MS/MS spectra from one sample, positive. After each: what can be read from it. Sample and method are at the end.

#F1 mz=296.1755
[84.0809:5] (C5H10N+)
[93.9999:5]
[100.0757:14] (C5H10NO+)
[121.0280:4]
[121.0883:7] (C8H11N+•)
[122.0838:8] (C7H10N2+•)
[123.9495:4]
[134.0962:24] (C9H12N+)
[146.0961:4] (C10H12N+)
[147.1042:15] (C10H13N+•)
[163.1230:12] (C10H15N2+)
[164.0942:28] (C9H12N2O+•)
[164.1306:9] (C10H16N2+•)
[179.8452:5]
[209.7900:4]
[211.0865:7] (C13H11N2O+)
[213.1021:22] (C13H13N2O+)
[242.1994:4]
[254.1281:6] (C15H16N3O+)
[279.1489:16] (C18H19N2O+)
[296.1755:100] (C18H22N3O+ precursor)
-> Formula C18H21N3O ([M+H]+), rings plus double bonds: 10. No structure assigned. It comes off at 9.0 min.

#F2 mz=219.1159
[63.9993:5]
[68.9203:5]
[69.0339:7] (C4H5O+)
[70.0399:5]
[71.0495:23] (C4H7O+)
[72.0448:8] (C3H6NO+)
[72.0811:15] (C4H10N+)
[73.0651:9] (C4H9O+)
[78.0375:10] (C2H8NS+)
[87.0442:7] (C4H7O2+)
[100.0756:17] (C5H10NO+)
[101.1173:5]
[102.0372:14] (C4H8NS+)
[120.0806:22] (C8H10N+)
[123.9533:5]
[125.9897:5]
[128.9051:6]
[131.0638:12] (C5H11N2S+)
[132.0476:20] (C5H10NOS+)
[135.0837:9] (C6H15OS+)
[142.0861:100] (C7H12NO2+)
[149.0742:56] (C5H13N2OS+)
[155.0756:6]
[179.1109:7]
[179.1249:6]
[179.1396:9]
[219.1155:11] (C9H19N2O2S+ precursor)
-> C9H19N2O2S+; most likely C9H18N2O2S as [M+H]+. No structure assigned. Class: Carboxylic acids and derivatives. Estimated probability 0.94. It comes off at 9.0 min.
Candidates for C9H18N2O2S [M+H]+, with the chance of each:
- CC(C)C(=O)NCCC(=O)NCCS (in silico), p=0.16
- N-[3-oxo-3-(2-sulfanylethylamino)propyl]butanamide, CCCC(=O)NCCC(=O)NCCS, p=0.08
- not listed, p=0.76

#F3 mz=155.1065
[67.0547:45] (C5H7+)
[81.0701:5] (C6H9+)
[93.0699:3]
[95.0856:16] (C7H11+)
[98.9841:7]
[109.1010:100] (C8H13+)
[137.0960:6] (C9H13O+)
[155.1064:7] (C9H15O2+ precursor)
-> C9H15O2+; most likely C9H14O2 as [M+H]+. No structure assigned. Estimated probability 0.89. It comes off at 9.0 min.

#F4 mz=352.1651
[120.0804:12] (C8H10N+ phenylalanine immonium)
[130.0649:36] (C9H8N+ indolylmethyl (quinolinium))
[132.0805:21] (C9H10N+)
[135.0829:2]
[144.0805:36] (C10H10N+)
[146.0598:7] (C9H8NO+)
[159.0913:100] (C10H11N2+ tryptophan immonium)
[170.0597:17] (C11H8NO+)
[175.0858:2] (C10H11N2O+)
[179.1236:2]
[179.1575:2]
[211.0647:2]
[225.0592:4]
[304.0535:4]
[307.1439:3] (C19H19N2O2+)
[335.1382:80] (C20H19N2O3+)
[352.1650:13] (C20H22N3O3+ precursor)
-> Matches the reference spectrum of Trp-Phe. Formula C20H21N3O3, ion [M+H]+, structure NC(Cc1c[nH]c2ccccc12)C(=O)NC(Cc1ccccc1)C(=O)O. (Organic acids and derivatives > Carboxylic acids and derivatives). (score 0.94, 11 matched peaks). It comes off at 8.6 min.

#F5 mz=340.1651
[85.0418:2]
[86.0966:2]
[116.0702:4] (C5H10NO2+)
[130.0648:5] (C9H8N+)
[138.0509:2]
[149.1071:10] (C9H13N2+)
[169.1698:4]
[175.0864:4]
[177.1018:9] (C10H13N2O+)
[179.1201:2]
[179.1744:2]
[179.1824:2]
[197.1643:4]
[205.0964:4] (C11H13N2O2+)
[225.1589:4]
[234.1024:2]
[262.1335:8] (C17H16N3+)
[263.1414:4]
[264.1488:12] (C17H18N3+)
[276.1497:6] (C18H18N3+)
[278.3375:3]
[292.1440:3]
[294.1594:7] (C18H20N3O+)
[304.1443:4]
[322.1545:93] (C19H20N3O2+)
[334.3316:3]
[336.7606:2]
[340.1650:100] (C19H22N3O3+ precursor)
-> C19H22N3O3+; most likely C19H21N3O3 as [M+H]+. No structure assigned. Estimated probability 0.84. It comes off at 8.4 min.

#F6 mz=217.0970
[89.0599:2]
[111.0438:6] (C6H7O2+)
[116.0491:5] (C8H6N+)
[117.0571:12] (C8H7N+•)
[129.0696:6] (C10H9+)
[130.0649:31] (C9H8N+)
[132.0805:2]
[135.0871:2]
[142.0650:2]
[155.0702:10]
[156.0804:12] (C11H10N+)
[157.0758:100] (C10H9N2+)
[158.0836:27] (C10H10N2+•)
[168.0441:9] (C11H6NO+)
[172.0754:4] (C11H10NO+)
[173.0804:8]
[179.1583:2]
[179.1668:2]
[185.0707:26] (C11H9N2O+)
[200.0701:29] (C12H10NO2+)
[217.0967:25] (C12H13N2O2+ precursor)
-> Composition C12H13N2O2+; not identified further. Estimated probability 1.00. It comes off at 8.7 min.
Candidates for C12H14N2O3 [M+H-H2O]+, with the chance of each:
- methyl 2-amino-3-hydroxy-3-(1H-indol-3-yl)propanoate, COC(=O)C(N)C(O)c1c[nH]c2ccccc12, p=0.13
- not listed, p=0.87

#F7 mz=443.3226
[55.0548:5] (C4H7+)
[72.0811:100] (C4H10N+)
[75.9883:3]
[76.8813:3]
[86.0967:39] (C5H12N+)
[94.0599:3]
[123.9911:2]
[124.0015:3]
[160.0642:3]
[179.0793:3]
[179.1420:3]
[179.1528:3]
[179.1658:5]
[179.1740:5]
[179.8553:4]
[185.1646:49] (C10H21N2O+)
[213.1592:46] (C11H21N2O2+)
[224.2818:9]
[231.1698:60] (C11H23N2O3+)
[304.0410:5]
[304.0584:4]
[312.2280:24] (C16H30N3O3+)
[443.3220:22] (C22H43N4O5+ precursor)
-> C22H43N4O5+; most likely C22H42N4O5 as [M+H]+. No structure assigned. Class: Polypeptides. Estimated probability 0.97. It comes off at 8.8 min.
Candidates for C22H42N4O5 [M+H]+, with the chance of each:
- CC(C)CC(NC(=O)C(NC(=O)C(CC(C)C)NC(=O)C(N)C(C)C)C(C)C)C(=O)O, p=0.11
- not listed, p=0.89

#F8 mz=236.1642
[62.0605:100] (C2H8NO+)
[86.0863:6]
[86.0889:7]
[86.0963:5] (C5H12N+)
[86.0995:6]
[91.0541:8] (C7H7+)
[94.0394:4]
[105.0698:7] (C8H9+)
[107.0852:6] (C8H11+)
[108.8673:5]
[128.0704:8] (C6H10NO2+)
[131.0850:7] (C10H11+)
[133.1010:96] (C10H13+)
[147.1170:26] (C11H15+)
[149.1324:9] (C11H17+)
[175.1117:49] (C12H15O+)
[202.1031:5]
[202.1364:5]
[236.1641:36] (C14H22NO2+ precursor)
-> Composition C14H22NO2+; not identified further. Estimated probability 1.00. It comes off at 9.0 min.
Candidates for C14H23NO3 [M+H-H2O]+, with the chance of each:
- CCC=CCC1C(=O)CCC1CC(=O)NCCO (in silico), p=0.13
- not listed, p=0.87

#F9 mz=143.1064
[53.0392:3]
[55.0184:9] (C3H3O+)
[55.0548:81] (C4H7+)
[69.0703:46] (C5H9+)
[83.0857:100] (C6H11+)
[89.9695:2]
[93.8874:2]
[101.0957:2]
[111.0801:12] (C7H11O+)
[123.9789:2]
-> Composition C8H15O2+; not identified further. Estimated probability 1.00. It comes off at 9.1 min.

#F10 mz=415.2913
[86.0966:100] (C5H12N+)
[98.9508:6]
[144.0808:12] (C10H10N+)
[155.0719:7]
[179.1209:8]
[179.1344:5]
[179.1730:6]
[179.1814:11]
[189.1236:8] (C8H17N2O3+)
[199.1799:26] (C11H23N2O+)
[211.0677:6]
[227.1747:28] (C12H23N2O2+)
[298.1546:7]
[304.0445:7]
[344.7886:6]
[415.2905:18] (C20H39N4O5+ precursor)
-> C20H39N4O5+; most likely C20H38N4O5 as [M+H]+. No structure assigned. Class: Polypeptides. Estimated probability 0.93. It comes off at 9.0 min.

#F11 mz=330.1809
[56.0688:2]
[135.0844:3]
[141.1020:6] (C7H13N2O+)
[144.0806:100] (C10H10N+)
[156.0805:9] (C11H10N+)
[170.0595:11] (C11H8NO+)
[171.0911:13] (C11H11N2+)
[173.1071:4]
[179.1212:3]
[179.1704:5]
[182.0597:10] (C12H8NO+)
[226.9238:4]
[301.1544:2]
[304.0450:3]
[313.1537:19] (C18H21N2O3+)
[330.1803:7] (C18H24N3O3+ precursor)
-> C18H24N3O3+; most likely C18H23N3O3 as [M+H]+. No structure assigned. Class: Carboxylic acids and derivatives. Estimated probability 0.98. It comes off at 8.8 min.
Candidates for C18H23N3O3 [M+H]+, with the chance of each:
- CC(C)CC(NC(=O)C1Cc2c([nH]c3ccccc23)CN1)C(=O)O (in silico), p=0.10
- CCC(C)C(NC(=O)C1Cc2c([nH]c3ccccc23)CN1)C(=O)O (in silico), p=0.03
- not listed, p=0.87

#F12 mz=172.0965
[55.0547:4] (C4H7+)
[57.0341:6] (C3H5O+)
[60.0450:7] (C2H6NO+)
[63.9131:4]
[69.0339:17] (C4H5O+)
[71.0494:8] (C4H7O+)
[75.9877:4]
[85.0649:18] (C5H9O+)
[88.0112:3]
[94.0509:5]
[95.0492:8] (C6H7O+)
[96.0444:100] (C5H6NO+)
[98.0601:8] (C5H8NO+)
[110.0598:12] (C6H8NO+)
[113.0595:71] (C6H9O2+)
[123.9725:4]
[129.0537:4]
[130.9664:5]
[131.0702:5] (C6H11O3+)
[135.0889:7]
[139.8206:4]
[148.9768:7]
[154.0860:31] (C8H12NO2+)
[172.0965:91] (C8H14NO3+ precursor)
-> Composition C8H14NO3+; not identified further. Estimated probability 0.99. It comes off at 9.0 min.

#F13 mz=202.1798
[57.0704:49] (C4H9+)
[71.0859:53] (C5H11+)
[72.0447:4] (C3H6NO+)
[90.0551:46] (C3H8NO2+)
[120.1063:3]
[123.9654:3]
[123.9873:4]
[142.1589:63] (C9H20N+)
[178.8308:3]
[179.1488:4]
[179.1720:6]
[179.1808:4]
[179.8549:3]
[202.1798:100] (C11H24NO2+ precursor)
-> C11H24NO2+; most likely C11H23NO2 as [M+H]+. No structure assigned. Class: Carboxylic acids and derivatives. Estimated probability 0.99. It comes off at 8.9 min.

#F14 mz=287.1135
[93.0597:3]
[123.9202:3]
[133.9786:2]
[135.0804:3]
[155.0669:3]
[157.0759:16] (C10H9N2+)
[170.2124:2]
[175.0863:81] (C10H11N2O+)
[179.1316:2]
[179.1457:4]
[179.1705:4]
[179.8409:4]
[184.0865:7] (C11H10N3+)
[186.1021:12] (C11H12N3+)
[202.0972:4]
[212.0814:14] (C12H10N3O+)
[225.0053:6]
[230.0920:100] (C12H12N3O2+)
[255.0871:39] (C13H11N4O2+)
[257.1036:11] (C13H13N4O2+)
[273.0975:18] (C13H13N4O3+)
[274.2045:2]
[287.1151:4] (C14H15N4O3+ precursor)
-> C14H15N4O3+; most likely C14H14N4O3 as [M+H]+. No structure assigned. Class: Pteridines and derivatives. Estimated probability 0.94. It comes off at 8.6 min.
Candidates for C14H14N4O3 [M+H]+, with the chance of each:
- 10-(methoxymethyl)-7,8-dimethylbenzo[g]pteridine-2,4-dione, COCn1c2nc(=O)[nH]c(=O)c-2nc2cc(C)c(C)cc21, p=0.32
- 10-(2-hydroxyethyl)-7,8-dimethylbenzo[g]pteridine-2,4-dione, Cc1cc2nc3c(=O)[nH]c(=O)nc-3n(CCO)c2cc1C, p=0.08
- COCn1c(=O)nc(O)c2nc3cc(C)c(C)cc3nc21 (in silico), p=0.04
- Cc1cc2c(cc1C)[n+]([O-])c1c(=O)n(C)c(=O)nc-1n2C, p=0.03
- not listed, p=0.53

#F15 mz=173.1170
[53.0390:2]
[55.0185:2]
[55.0549:4] (C4H7+)
[57.0305:2]
[59.0708:3]
[67.0547:69] (C5H7+)
[69.0340:5] (C4H5O+)
[69.0703:5] (C5H9+)
[71.0496:3]
[75.9856:2]
[81.0337:9] (C5H5O+)
[81.0701:7] (C6H9+)
[83.0495:3]
[93.0699:5] (C7H9+)
[95.0856:20] (C7H11+)
[97.0480:4]
[105.1263:2]
[109.1010:100] (C8H13+)
[113.0959:3]
[123.9669:2]
[124.1232:2]
[131.1176:3]
[155.0736:2]
-> C9H17O3+; most likely C9H16O3 as [M+H]+. No structure assigned. Estimated probability 0.93. It comes off at 9.0 min.
Candidates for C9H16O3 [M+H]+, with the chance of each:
- FA 9:1+1O, O=CCCCCCCCC(=O)O, p=0.14
- not listed, p=0.86

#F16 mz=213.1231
[68.0499:58] (C4H6N+)
[70.0655:12] (C4H8N+)
[72.0811:37] (C4H10N+)
[86.0965:4]
[100.0756:6] (C5H10NO+)
[114.0547:2]
[118.0859:3]
[139.1227:20] (C8H15N2+)
[167.1176:100] (C9H15N2O+)
[213.1230:11] (C10H17N2O3+ precursor)
-> C10H17N2O3+; most likely C10H16N2O3 as [M+H]+. No structure assigned. Class: Carboxylic acids and derivatives. Estimated probability 0.98. It comes off at 8.5 min.
Candidates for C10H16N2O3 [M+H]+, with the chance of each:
- CC(C)C(NC(=O)C1CCC=N1)C(=O)O (in silico), p=0.14
- not listed, p=0.86

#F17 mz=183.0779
[75.9816:3]
[93.9846:3]
[93.9907:3]
[93.9955:4]
[98.9841:100] (H4O4P+)
[113.9635:4]
[127.0153:40] (C2H8O4P+)
[155.0467:13] (C4H12O4P+)
-> [M+H]+ of C6H15O4P: Triethyl phosphate, CCOP(=O)(OCC)OCC. Class: Organic phosphoric acids and derivatives. Estimated probability 0.98. It comes off at 8.9 min.
Candidates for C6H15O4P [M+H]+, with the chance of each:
- Triethyl phosphate, CCOP(=O)(OCC)OCC, p=0.98
- not listed, p=0.02

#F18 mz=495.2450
[52.0531:2]
[83.9255:3]
[84.0447:8] (C4H6NO+)
[86.0967:5] (C5H12N+)
[87.0555:4] (C3H7N2O+)
[94.0169:4]
[102.0550:11] (C4H8NO2+)
[120.0806:18] (C8H10N+)
[123.9213:3]
[132.1017:14] (C6H14NO2+)
[133.8554:3]
[162.0910:5] (C10H12NO+)
[179.1225:4]
[179.1606:6]
[179.1692:3]
[197.1281:24] (C10H17N2O2+)
[207.1126:100] (C11H15N2O2+)
[235.1073:28] (C12H15N2O3+)
[243.1337:45] (C11H19N2O4+)
[261.1441:35] (C11H21N2O5+)
[364.1495:34] (C17H22N3O6+)
[477.2326:5] (C23H33N4O7+)
[495.2444:24] (C23H35N4O8+ precursor)
-> C23H35N4O8+; most likely C23H34N4O8 as [M+H]+. No structure assigned. Class: Polypeptides. Estimated probability 0.95. It comes off at 8.5 min.
Candidates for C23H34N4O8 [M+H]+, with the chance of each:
- CC(C)CC(NC(=O)C(CCC(=O)O)NC(=O)C(Cc1ccccc1)NC(=O)C(N)CO)C(=O)O (in silico), p=0.12
- CCC(C)C(NC(=O)C(CCC(=O)O)NC(=O)C(Cc1ccccc1)NC(=O)C(N)CO)C(=O)O (in silico), p=0.05
- not listed, p=0.83

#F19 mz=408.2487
[75.9801:2]
[86.0966:10] (C5H12N+)
[102.0549:13] (C4H8NO2+)
[120.0806:100] (C8H10N+)
[123.8964:2]
[132.1017:7] (C6H14NO2+)
[136.0756:12] (C8H10NO+)
[186.0915:11] (C12H12NO+)
[197.1281:8] (C10H17N2O2+)
[243.1335:13] (C11H19N2O4+)
[249.1231:41] (C13H17N2O3+)
[249.1592:6] (C14H21N2O2+)
[261.1439:4]
[277.1180:64] (C14H17N2O4+)
[277.1544:7] (C15H21N2O3+)
[390.2020:3]
-> C21H34N3O5+; most likely C21H33N3O5 as [M+H]+. No structure assigned. Estimated probability 0.93. It comes off at 8.5 min.

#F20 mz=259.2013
[50.0403:2]
[54.9629:2]
[55.0548:7] (C4H7+)
[58.0123:2]
[72.0811:100] (C4H10N+)
[86.0966:42] (C5H12N+)
[94.0418:3]
[150.1589:2]
[154.0533:2]
[160.1330:75] (C8H18NO2+)
[179.1131:3]
[179.1533:3]
[179.1687:4]
[179.1767:5]
[185.1648:5] (C10H21N2O+)
[259.2010:5] (C13H27N2O3+ precursor)
-> C13H27N2O3+; most likely C13H26N2O3 as [M+H]+. No structure assigned. Class: Carboxylic acids and derivatives. Estimated probability 0.98. It comes off at 8.8 min.
Candidates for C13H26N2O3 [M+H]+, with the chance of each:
- CCOC(=O)C(NC(=O)C(N)C(C)C)C(C)CC (in silico), p=0.13
- not listed, p=0.87

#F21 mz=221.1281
[75.9872:2]
[91.9222:1]
[96.0204:1]
[123.9050:2]
[127.9083:1]
[155.0736:2]
[175.1227:39] (C11H15N2+)
[179.1740:2]
[179.1827:2]
[203.1175:44] (C12H15N2O+)
[221.1280:100] (C12H17N2O2+ precursor)
-> C12H17N2O2+; most likely C12H16N2O2 as [M+H]+. No structure assigned. Estimated probability 0.93. It comes off at 8.7 min.
Candidates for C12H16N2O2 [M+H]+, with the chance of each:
- 4-(5,6,7,8-tetrahydro-1,8-naphthyridin-2-yl)butanoic acid, O=C(O)CCCc1ccc2c(n1)NCCC2, p=0.13
- Cc1nc(CCC(=O)O)nc2c1CCCC2, p=0.03
- not listed, p=0.84

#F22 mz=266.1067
[69.0702:54] (C5H9+)
[75.9877:7]
[78.9494:6]
[121.0507:43] (C5H5N4+)
[151.0072:11] (C5H3N4S+)
[152.0565:18] (C5H6N5O+)
[155.0759:9]
[180.0336:100] (C6H6N5S+)
[192.0332:9] (C7H6N5S+)
[198.0440:59] (C6H8N5OS+)
[210.0439:27] (C7H8N5OS+)
[242.0022:6]
[248.0968:33] (C11H14N5S+)
[251.0826:8]
[266.1070:64] (C11H16N5OS+ precursor)
-> C11H16N5OS+; most likely C11H15N5OS as [M+H]+. No structure assigned. Class: Imidazopyrimidines. Estimated probability 0.92. It comes off at 9.0 min.
Candidates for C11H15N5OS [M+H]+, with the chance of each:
- CC(C)=CCNc1nc(S(C)=O)nc2nc[nH]c12 (in silico), p=0.21
- not listed, p=0.79

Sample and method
Study design: Untargeted comparative metabolomics of C. elegans wild type and hacl-1 alpha-oxidation mutants, including citronellic acid supplementation and cyclopropane-lipid-deficient bacterial diet. These runs are pooled samples used for MS/MS acquisition.
Sample: method: positive ionization, MS/MS, C18 HPLC-HRMS; run type: pooled QC
Dataset: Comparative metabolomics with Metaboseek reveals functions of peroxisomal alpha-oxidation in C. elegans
